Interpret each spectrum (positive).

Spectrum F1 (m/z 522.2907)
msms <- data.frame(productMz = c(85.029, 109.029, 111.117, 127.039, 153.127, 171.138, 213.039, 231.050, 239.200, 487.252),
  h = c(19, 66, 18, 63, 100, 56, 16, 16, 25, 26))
Fragment formulas: 153.127 C10H17O+, 127.039 C6H7O3+, 109.029 C6H5O2+. Ion C24H44NO11+, likely [M+NH4]+ of C24H40O11; structure open. Retention 353 s.

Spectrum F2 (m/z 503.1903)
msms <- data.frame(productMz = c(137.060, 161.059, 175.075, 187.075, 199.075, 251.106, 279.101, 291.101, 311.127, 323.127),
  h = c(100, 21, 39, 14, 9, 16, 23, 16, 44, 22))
Ion formula C26H31O10+; adduct and structure open. Retention 263 s.

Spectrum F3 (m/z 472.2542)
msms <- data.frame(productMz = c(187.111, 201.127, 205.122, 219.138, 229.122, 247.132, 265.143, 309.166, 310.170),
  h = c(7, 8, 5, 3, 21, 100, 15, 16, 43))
Ion C23H38NO9+, likely [M+NH4]+ of C23H34O9; structure open. Class: Prenol lipids. Retention 275 s.

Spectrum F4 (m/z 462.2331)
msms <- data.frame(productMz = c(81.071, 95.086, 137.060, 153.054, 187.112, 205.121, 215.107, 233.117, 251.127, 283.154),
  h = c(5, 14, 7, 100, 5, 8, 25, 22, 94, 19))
Fragments: 251.127 C14H19O4+, 215.107 C14H15O2+, 153.054 C8H9O3+. Ion C21H36NO10+, likely [M+NH4]+ of C21H32O10; structure open. Retention 342 s.

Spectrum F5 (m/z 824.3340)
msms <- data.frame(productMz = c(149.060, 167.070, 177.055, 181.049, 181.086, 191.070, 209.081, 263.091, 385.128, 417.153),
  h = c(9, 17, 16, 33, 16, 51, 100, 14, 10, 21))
Ion C39H54NO18+, likely [M+NH4]+ of C39H50O18; structure open. Class: Lignan glycosides. Retention 299 s.
Structure candidates for C39H50O18 [M+NH4]+, most likely first: COc1cc(C2OCC3C(c4cc(OC)c(OC(CO)C(O)c5cc(OC)c(OC6OC(CO)C(O)C(O)C6O)c(OC)c5)c(OC)c4)OCC23)cc(OC)c1O (0.09); COc1cc(C(O)C(CO)Oc2c(OC)cc(C3OCC4C(c5cc(OC)c(OC6OC(CO)C(O)C(O)C6O)c(OC)c5)OCC34)cc2OC)cc(OC)c1O (0.07); not listed (0.84)

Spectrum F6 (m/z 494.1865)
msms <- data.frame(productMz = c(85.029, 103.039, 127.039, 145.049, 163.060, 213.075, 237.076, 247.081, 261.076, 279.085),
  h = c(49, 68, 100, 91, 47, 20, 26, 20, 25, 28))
Ion C20H32NO13+, likely [M+NH4]+ of C20H28O13; structure open. Retention 209 s.

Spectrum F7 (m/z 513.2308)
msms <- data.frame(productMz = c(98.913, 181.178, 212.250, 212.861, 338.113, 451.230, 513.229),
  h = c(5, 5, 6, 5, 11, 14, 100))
No confident match or formula. Retention 350 s.

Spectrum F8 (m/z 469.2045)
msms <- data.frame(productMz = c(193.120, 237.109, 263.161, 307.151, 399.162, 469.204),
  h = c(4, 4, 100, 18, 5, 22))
Ion C21H34NaO10+, likely [M+Na]+ of C21H34O10; structure open. Retention 294 s.

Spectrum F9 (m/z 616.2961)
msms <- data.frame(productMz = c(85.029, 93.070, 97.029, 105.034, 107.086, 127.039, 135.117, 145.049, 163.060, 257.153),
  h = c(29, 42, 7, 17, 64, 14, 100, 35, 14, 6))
Ion C29H46NO13+, likely [M+NH4]+ of C29H42O13; structure open. Class: Prenol lipids. Retention 352 s.

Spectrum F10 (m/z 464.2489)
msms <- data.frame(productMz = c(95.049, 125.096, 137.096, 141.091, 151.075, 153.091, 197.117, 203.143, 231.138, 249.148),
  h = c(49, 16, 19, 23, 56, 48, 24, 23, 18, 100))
Ion C21H38NO10+, likely [M+NH4]+ of C21H34O10; structure open. Retention 280 s.

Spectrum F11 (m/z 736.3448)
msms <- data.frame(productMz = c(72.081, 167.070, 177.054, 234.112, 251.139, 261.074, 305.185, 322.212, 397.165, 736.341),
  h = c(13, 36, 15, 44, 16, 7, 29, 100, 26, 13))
No confident match or formula. Retention 264 s.

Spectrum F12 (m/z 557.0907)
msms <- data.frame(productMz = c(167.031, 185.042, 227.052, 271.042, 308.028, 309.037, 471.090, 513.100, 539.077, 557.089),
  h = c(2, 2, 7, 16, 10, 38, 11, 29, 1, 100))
Fragments: 513.100 C23H22NaO12+, 309.037 C15H10NaO6+, 271.042 C9H12NaO8+. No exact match. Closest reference: Quercetin 3-O-malonylglucoside, O=C(O)CC(=O)OCC1OC(Oc2c(-c3ccc(O)c(O)c3)oc3cc(O)cc(O)c3c2=O)C(O)C(O)C1O ([M+Na]+ 573.0851), shifted by -15.9949 (-O). Ion C24H22NaO14+, neutral C24H22O14. The link is tentative. Retention 298 s.

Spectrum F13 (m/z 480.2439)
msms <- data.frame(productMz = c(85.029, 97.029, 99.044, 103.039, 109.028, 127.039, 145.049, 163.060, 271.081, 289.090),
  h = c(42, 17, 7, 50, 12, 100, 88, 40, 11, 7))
Ion C21H38NO11+, likely [M+NH4]+ of C21H34O11; structure open. Retention 351 s.

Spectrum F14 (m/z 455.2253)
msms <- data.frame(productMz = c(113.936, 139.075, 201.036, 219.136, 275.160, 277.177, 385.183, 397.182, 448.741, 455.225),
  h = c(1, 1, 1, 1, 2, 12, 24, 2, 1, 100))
Fragment formulas: 397.182 C18H30NaO8+, 385.183 C17H30NaO8+, 277.177 C15H26NaO3+. Ion C21H36NaO9+, likely [M+Na]+ of C21H36O9; structure open. Retention 267 s.

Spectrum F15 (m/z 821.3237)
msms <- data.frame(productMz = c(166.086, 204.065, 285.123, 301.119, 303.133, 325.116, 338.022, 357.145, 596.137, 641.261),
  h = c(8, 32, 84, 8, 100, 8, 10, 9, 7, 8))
Peaks explained: 357.145 C19H21N2O5+, 303.133 C16H19N2O4+, 285.123 C16H17N2O3+, 204.065 C11H10NO3+. Ion C41H49N4O14+, likely [M+H]+ of C41H48N4O14; structure open. Class: Tetrapyrroles and derivatives. Retention 307 s.
Structure candidates, most likely first: COC(=O)C1C(=O)c2c([nH]c(Cc3[nH]c(C=O)c(C)c3CCOC3OC(CO)C(O)C(O)C3O)c2C)C1c1[nH]c(C=C2NC(=O)C(C3CO3)=C2C)c(C)c1CCC(=O)O as [M+H]+ (in silico) (0.10); Ep-PxB-2, COC(=O)C1C(=O)c2c([nH]c(Cc3[nH]c(C=O)c(C)c3CCOC3OC(CO)C(O)C(O)C3O)c2C)C1c1[nH]c(C=C2NC(=O)C(C(O)CO)=C2C)c(C)c1CCC(=O)O as [M+H-H2O]+ (0.04); COC(=O)C1C(=O)c2c([nH]c(Cc3[nH]c(C=O)c(C)c3CCOC3OC(CO)C=C(O)C3O)c2C)C1c1[nH]c(C=C2NC(=O)C(C(O)CO)=C2C)c(C)c1CCC(=O)O as [M+H]+ (in silico) (0.03); not listed (0.83)

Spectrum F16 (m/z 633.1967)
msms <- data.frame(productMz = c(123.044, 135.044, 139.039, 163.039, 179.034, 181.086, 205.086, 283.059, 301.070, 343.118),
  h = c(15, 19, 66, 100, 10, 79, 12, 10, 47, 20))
Peaks explained: 181.086 C10H13O3+, 163.039 C9H7O3+, 139.039 C7H7O3+. Ion C34H33O12+, likely [M+H]+ of C34H32O12; structure open. Retention 269 s.

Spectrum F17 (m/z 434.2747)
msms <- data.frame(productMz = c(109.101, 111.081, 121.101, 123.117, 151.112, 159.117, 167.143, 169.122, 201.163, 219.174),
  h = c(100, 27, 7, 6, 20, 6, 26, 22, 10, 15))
Peaks explained: 219.174 C15H23O+, 169.122 C10H17O2+, 167.143 C11H19O+, 151.112 C10H15O+, 111.081 C7H11O+, 109.101 C8H13+. Ion C21H40NO8+, likely [M+NH4]+ of C21H36O8; structure open. Retention 319 s.

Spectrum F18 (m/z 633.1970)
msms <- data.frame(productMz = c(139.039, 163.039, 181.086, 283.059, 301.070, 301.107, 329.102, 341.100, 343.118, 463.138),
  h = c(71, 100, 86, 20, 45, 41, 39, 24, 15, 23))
Ion C34H33O12+, likely [M+H]+ of C34H32O12; structure open. Retention 291 s.

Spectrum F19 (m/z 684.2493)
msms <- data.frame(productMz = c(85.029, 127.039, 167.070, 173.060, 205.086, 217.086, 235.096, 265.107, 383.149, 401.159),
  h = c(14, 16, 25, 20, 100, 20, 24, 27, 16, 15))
Ion C31H42NO16+, likely [M+NH4]+ of C31H38O16; structure open. Retention 292 s.
Structure candidates for C31H38O16 [M+NH4]+, most likely first: COc1cc(C2OCC3C(c4cc(OC)c(OC5OC(COC(=O)CC(=O)O)C(O)C(O)C5O)c(OC)c4)OCC23)cc(OC)c1O (in silico) (0.22); not listed (0.78)

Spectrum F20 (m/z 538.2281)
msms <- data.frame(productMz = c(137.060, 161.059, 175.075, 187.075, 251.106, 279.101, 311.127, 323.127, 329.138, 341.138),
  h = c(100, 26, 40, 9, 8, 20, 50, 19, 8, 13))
Fragments: 311.127 C19H19O4+, 137.060 C8H9O2+. C26H32O11, seen as [M+NH4]+. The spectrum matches Dehydrodiconiferyl alcohol 4-O-beta-D-glucopyranoside, COc1cc(C=CCO)cc2c1OC(c1ccc(OC3OC(CO)C(O)C(O)C3O)c(OC)c1)C2CO (MSI level 2). Isomers are not excluded. (Phenylpropanoids and polyketides / 2-arylbenzofuran flavonoids). Retention 263 s.

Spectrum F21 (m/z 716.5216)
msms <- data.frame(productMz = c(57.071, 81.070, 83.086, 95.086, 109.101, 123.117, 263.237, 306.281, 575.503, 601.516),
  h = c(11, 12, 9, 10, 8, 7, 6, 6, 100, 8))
Main product ions: 575.503 C37H67O4+, 95.086 C7H11+, 81.070 C6H9+, 57.071 C4H9+. phosphatidylethanolamine; PE 34:2; C39H74NO8P; [M+H]+. Retention 443 s.

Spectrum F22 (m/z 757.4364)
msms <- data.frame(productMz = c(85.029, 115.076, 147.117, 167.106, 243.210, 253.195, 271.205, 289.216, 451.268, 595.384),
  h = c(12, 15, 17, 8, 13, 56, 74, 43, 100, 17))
Ion C39H65O14+, likely [M+H]+ of C39H64O14; structure open. Retention 288 s.

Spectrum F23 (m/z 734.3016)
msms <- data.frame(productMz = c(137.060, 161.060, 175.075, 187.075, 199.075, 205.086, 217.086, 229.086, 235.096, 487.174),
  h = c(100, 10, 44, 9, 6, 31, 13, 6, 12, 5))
Ion C36H48NO15+, likely [M+NH4]+ of C36H44O15; structure open. Retention 287 s.

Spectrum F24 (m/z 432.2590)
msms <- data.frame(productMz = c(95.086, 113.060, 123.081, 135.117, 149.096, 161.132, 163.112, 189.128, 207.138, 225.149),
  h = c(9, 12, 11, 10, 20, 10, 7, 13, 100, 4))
Assigned ions: 207.138 C13H19O2+, 189.128 C13H17O+, 161.132 C12H17+, 149.096 C10H13O+, 123.081 C8H11O+, 113.060 C6H9O2+. Ion C21H38NO8+, likely [M+NH4]+ of C21H34O8; structure open. Retention 235 s.

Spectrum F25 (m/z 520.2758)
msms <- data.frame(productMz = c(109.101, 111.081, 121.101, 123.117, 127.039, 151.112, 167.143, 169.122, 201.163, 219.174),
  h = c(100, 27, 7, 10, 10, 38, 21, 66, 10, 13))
Ion C24H42NO11+, likely [M+NH4]+ of C24H38O11; structure open. Retention 338 s.

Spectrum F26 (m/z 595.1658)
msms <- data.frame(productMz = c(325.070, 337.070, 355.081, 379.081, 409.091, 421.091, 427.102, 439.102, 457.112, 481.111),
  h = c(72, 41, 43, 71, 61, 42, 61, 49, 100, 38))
Peaks explained: 481.111 C25H21O10+, 457.112 C23H21O10+, 427.102 C22H19O9+, 355.081 C19H15O7+, 337.070 C19H13O6+, 325.070 C18H13O6+. Neutral formula C27H30O15 ([M+H]+); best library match Vicenin 2, SMILES O=c1cc(-c2ccc(O)cc2)oc2c(C3OC(CO)C(O)C(O)C3O)c(O)c(C3OC(CO)C(O)C(O)C3O)c(O)c12. Compound class: Phenylpropanoids and polyketides / Flavonoids. Retention 226 s.

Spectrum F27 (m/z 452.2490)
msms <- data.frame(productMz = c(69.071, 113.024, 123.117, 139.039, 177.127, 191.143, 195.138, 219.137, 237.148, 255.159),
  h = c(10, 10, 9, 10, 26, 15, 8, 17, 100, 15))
Ion C20H38NO10+, likely [M+NH4]+ of C20H34O10; structure open. Retention 289 s.

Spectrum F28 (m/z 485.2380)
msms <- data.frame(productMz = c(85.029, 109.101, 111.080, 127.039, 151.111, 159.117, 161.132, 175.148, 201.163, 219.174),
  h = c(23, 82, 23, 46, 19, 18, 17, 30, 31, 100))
Ion formula C24H37O10+; adduct and structure open. Class: Prenol lipids. Retention 340 s.

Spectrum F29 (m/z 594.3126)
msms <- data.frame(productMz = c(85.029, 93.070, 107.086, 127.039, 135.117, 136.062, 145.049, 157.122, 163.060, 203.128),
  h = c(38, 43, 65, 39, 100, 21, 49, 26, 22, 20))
Peaks explained: 145.049 C6H9O4+, 135.117 C10H15+, 107.086 C8H11+, 93.070 C7H9+. Ion C27H48NO13+, likely [M+NH4]+ of C27H44O13; structure open. Retention 342 s.

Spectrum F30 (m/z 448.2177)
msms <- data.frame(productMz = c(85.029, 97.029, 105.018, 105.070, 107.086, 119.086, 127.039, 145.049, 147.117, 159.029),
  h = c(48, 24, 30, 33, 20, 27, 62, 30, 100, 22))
Ion C20H34NO10+, likely [M+NH4]+ of C20H30O10; structure open. Retention 303 s.

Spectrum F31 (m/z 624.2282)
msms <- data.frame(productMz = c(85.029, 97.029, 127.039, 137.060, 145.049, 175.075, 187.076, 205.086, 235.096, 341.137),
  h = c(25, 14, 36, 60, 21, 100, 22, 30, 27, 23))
Ion C29H38NO14+, likely [M+NH4]+ of C29H34O14; structure open. Class: Lignan glycosides. Retention 299 s.
Structure candidates for C29H34O14 [M+NH4]+, most likely first: COc1cc(C2OCC3C(c4ccc(OC5OC(COC(=O)CC(=O)O)C(O)C(O)C5O)c(OC)c4)OCC23)ccc1O (in silico) (0.15); not listed (0.85)

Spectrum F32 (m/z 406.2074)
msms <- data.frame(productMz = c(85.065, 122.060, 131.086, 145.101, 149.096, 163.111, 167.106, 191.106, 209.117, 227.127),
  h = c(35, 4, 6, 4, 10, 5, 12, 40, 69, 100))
[M+NH4]+ of 12:4+3O fatty acyl hexoside (C18H28O9); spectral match. C(O)C1OC(OCCC=CCC2C(=O)CCC2CC(=O)O)C(O)C(O)C1O No standard was run, so an isomer is possible. Retention 229 s.

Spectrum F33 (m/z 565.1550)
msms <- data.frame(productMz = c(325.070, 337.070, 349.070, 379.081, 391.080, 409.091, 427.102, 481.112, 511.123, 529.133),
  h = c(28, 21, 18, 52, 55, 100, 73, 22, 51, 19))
C26H28O14, seen as [M+H]+. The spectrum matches Isoschaftoside, O=c1cc(-c2ccc(O)cc2)oc2c(C3OC(CO)C(O)C(O)C3O)c(O)c(C3OCC(O)C(O)C3O)c(O)c12 (MSI level 2). Alternative with the same formula: Schaftoside (O=c1cc(-c2ccc(O)cc2)oc2c(C3OCC(O)C(O)C3O)c(O)c(C3OC(CO)C(O)C(O)C3O)c(O)c12). Compound class: Phenylpropanoids and polyketides > Flavonoids. Retention 236 s.

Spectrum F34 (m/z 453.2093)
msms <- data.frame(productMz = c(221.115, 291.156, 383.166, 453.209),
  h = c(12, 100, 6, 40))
Peaks explained: 291.156 C15H24NaO4+, 221.115 C11H18NaO3+. Ion formula C21H34NaO9+; adduct and structure open. Retention 321 s.

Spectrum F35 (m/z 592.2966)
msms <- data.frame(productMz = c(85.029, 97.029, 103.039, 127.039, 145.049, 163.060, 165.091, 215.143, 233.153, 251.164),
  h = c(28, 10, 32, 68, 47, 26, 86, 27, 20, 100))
Ion C27H46NO13+, likely [M+NH4]+ of C27H42O13; structure open. Retention 334 s.

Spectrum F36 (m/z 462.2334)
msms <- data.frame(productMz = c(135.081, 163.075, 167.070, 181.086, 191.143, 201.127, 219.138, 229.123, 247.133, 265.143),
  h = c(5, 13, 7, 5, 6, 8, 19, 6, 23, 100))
Assigned ions: 265.143 C15H21O4+, 247.133 C15H19O3+, 219.138 C14H19O2+, 163.075 C10H11O2+. Ion C21H36NO10+, likely [M+NH4]+ of C21H32O10; structure open. Retention 305 s.

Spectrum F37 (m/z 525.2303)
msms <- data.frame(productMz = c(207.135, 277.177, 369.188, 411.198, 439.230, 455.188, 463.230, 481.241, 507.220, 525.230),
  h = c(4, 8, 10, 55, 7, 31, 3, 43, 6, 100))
Fragment formulas: 481.241 C23H38NaO9+, 455.188 C20H32NaO10+, 411.198 C19H32NaO8+, 369.188 C17H30NaO7+. Ion C24H38NaO11+, likely [M+Na]+ of C24H38O11; structure open. Retention 339 s.

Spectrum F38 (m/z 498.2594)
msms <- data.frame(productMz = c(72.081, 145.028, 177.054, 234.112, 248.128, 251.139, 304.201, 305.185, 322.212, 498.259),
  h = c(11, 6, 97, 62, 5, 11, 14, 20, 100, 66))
Di-feruloyl-spermidine, C27H35N3O6, [M+H]+, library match (level 2). SMILES COc1cc(C=CC(=O)NCCCCNCCCNC(=O)C=Cc2ccc(O)c(OC)c2)ccc1O. Retention 260 s.

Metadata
Sample origin: Aglaonema commutatum
Instrument: Orbitrap Fusion
Sample: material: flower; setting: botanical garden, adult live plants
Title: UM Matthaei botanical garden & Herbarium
